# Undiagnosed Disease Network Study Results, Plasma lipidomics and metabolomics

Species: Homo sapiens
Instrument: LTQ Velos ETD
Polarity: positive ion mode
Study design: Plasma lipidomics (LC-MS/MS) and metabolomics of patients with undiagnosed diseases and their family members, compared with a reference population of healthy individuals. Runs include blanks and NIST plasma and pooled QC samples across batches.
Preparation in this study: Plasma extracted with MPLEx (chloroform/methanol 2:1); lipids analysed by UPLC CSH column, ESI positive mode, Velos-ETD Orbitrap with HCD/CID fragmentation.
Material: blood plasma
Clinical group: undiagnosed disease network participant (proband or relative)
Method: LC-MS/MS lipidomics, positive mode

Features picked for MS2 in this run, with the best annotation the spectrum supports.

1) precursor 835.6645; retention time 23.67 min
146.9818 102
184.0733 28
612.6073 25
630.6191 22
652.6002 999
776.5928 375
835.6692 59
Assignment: [M+Na]+ of SM 42:2;O2, C47H93N2O6P.
Annotated peaks: 146.9818 C2H5NaO4P+ | 776.5928 C44H84NNaO6P+ loss of C3H9N | 835.6692 C47H93N2NaO6P+ precursor

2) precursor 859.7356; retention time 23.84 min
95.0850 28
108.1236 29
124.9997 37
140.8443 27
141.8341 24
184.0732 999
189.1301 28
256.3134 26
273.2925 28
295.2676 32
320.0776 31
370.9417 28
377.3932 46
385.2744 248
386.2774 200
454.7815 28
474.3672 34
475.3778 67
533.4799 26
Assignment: Unknown.

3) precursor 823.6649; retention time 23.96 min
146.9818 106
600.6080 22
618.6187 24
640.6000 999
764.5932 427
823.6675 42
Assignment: Likely formula C46H93N2O6P ([M+Na]+, ion C46H93N2NaO6P+). Class: Sphingolipids.
Annotated peaks: 146.9818 C2H5NaO4P+ | 764.5932 C43H84NNaO6P+ loss of C3H9N | 823.6675 C46H93N2NaO6P+ precursor

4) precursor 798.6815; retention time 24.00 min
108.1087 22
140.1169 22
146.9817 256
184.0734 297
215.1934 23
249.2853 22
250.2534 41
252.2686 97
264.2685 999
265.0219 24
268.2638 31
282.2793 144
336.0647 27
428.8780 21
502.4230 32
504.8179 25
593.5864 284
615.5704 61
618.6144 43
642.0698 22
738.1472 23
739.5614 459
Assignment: Fragments are those of a hexosylceramide. Mass fits HexCer 18:1;O2/23:0, C47H91NO8, as [M+H]+. Double-bond positions are not determined.
Annotated peaks: 250.2534 C17H32N+ | 252.2686 C17H34N+ | 264.2685 C18H34N+ | 282.2793 C18H36NO+ | 593.5864 C39H77O3+

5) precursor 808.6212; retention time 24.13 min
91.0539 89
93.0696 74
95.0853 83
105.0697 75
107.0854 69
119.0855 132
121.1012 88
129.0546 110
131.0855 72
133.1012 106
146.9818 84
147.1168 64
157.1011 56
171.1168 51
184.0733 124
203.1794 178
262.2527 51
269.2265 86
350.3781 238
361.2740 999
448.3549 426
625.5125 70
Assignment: Ion formula C47H87NO7P+; adduct and structure open.
Annotated peaks: 91.0539 C7H7+ | 93.0696 C7H9+ | 95.0853 C7H11+ | 105.0697 C8H9+ | 107.0854 C8H11+ | 119.0855 C9H11+ | 121.1012 C9H13+ | 129.0546 C6H9O3+ | 131.0855 C10H11+ | 133.1012 C10H13+ | 147.1168 C11H15+ | 157.1011 C12H13+ | 171.1168 C13H15+ | 184.0733 C5H15NO4P+ | 203.1794 C15H23+ | 262.2527 C18H32N+ | 269.2265 C20H29+ | 350.3781 C24H48N+ | 361.2740 C23H37O3+ | 448.3549 C24H51NO4P+

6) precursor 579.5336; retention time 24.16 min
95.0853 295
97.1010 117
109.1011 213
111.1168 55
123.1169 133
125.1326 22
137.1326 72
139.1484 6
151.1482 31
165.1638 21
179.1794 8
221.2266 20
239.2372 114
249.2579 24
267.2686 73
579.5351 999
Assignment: Ion formula C37H71O4+; adduct and structure open.
Annotated peaks: 95.0853 C7H11+ | 97.1010 C7H13+ | 109.1011 C8H13+ | 111.1168 C8H15+ | 123.1169 C9H15+ | 125.1326 C9H17+ | 137.1326 C10H17+ | 151.1482 C11H19+ | 165.1638 C12H21+ | 221.2266 C16H29+ | 239.2372 C16H31O+ | 249.2579 C18H33+ | 267.2686 C18H35O+ | 579.5351 C37H71O4+ precursor

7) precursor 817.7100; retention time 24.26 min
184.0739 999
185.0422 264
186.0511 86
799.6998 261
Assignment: Level 3: SM 42:0;O2 | C47H97N2O6P | [M+H]+.
Annotated peaks: 184.0739 C5H15NO4P+

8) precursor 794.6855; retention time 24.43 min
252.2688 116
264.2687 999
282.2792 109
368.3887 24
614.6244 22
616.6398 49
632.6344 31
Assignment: Likely formula C48H93NO8 ([M+H-H2O]+, ion C48H92NO7+).
Annotated peaks: 252.2688 C17H34N+ | 264.2687 C18H34N+ | 282.2792 C18H36NO+ | 616.6398 C42H82NO+ loss of C6H10O6

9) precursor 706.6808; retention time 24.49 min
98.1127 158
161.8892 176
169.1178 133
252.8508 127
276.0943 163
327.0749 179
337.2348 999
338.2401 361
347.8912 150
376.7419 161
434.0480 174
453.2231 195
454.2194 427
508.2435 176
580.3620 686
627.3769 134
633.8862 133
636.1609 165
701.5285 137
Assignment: No confident match or formula.

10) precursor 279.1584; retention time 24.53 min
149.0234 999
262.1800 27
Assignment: Likely formula C16H22O4 ([M+H]+, ion C16H23O4+). Class: Benzene and substituted derivatives.
Possible structures for C16H22O4 [M+H]+ (probability): Dibutyl phthalate, CCCCOC(=O)c1ccccc1C(=O)OCCCC: 29% | Diisobutyl phthalate, CC(C)COC(=O)c1ccccc1C(=O)OCC(C)C: 8% | Octyl hydrogen phthalate, CCCCCCCCOC(=O)c1ccccc1C(=O)O: 7% | none of these: 56%
Annotated peaks: 149.0234 C8H5O3+ loss of C8H18O

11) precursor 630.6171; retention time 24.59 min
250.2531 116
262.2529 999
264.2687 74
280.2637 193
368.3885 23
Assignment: Ion formula C42H80NO2+; adduct and structure open. Class: Fatty Acyls.
Annotated peaks: 250.2531 C17H32N+ | 262.2529 C18H32N+ | 264.2687 C18H34N+ | 280.2637 C18H34NO+

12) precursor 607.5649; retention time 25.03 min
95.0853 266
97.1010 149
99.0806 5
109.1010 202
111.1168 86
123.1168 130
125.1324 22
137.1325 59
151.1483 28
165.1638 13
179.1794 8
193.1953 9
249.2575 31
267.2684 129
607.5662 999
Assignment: Ion formula C39H75O4+; adduct and structure open.
Annotated peaks: 95.0853 C7H11+ | 97.1010 C7H13+ | 109.1010 C8H13+ | 111.1168 C8H15+ | 123.1168 C9H15+ | 125.1324 C9H17+ | 137.1325 C10H17+ | 151.1483 C11H19+ | 165.1638 C12H21+ | 249.2575 C18H33+ | 267.2684 C18H35O+ | 607.5662 C39H75O4+ precursor
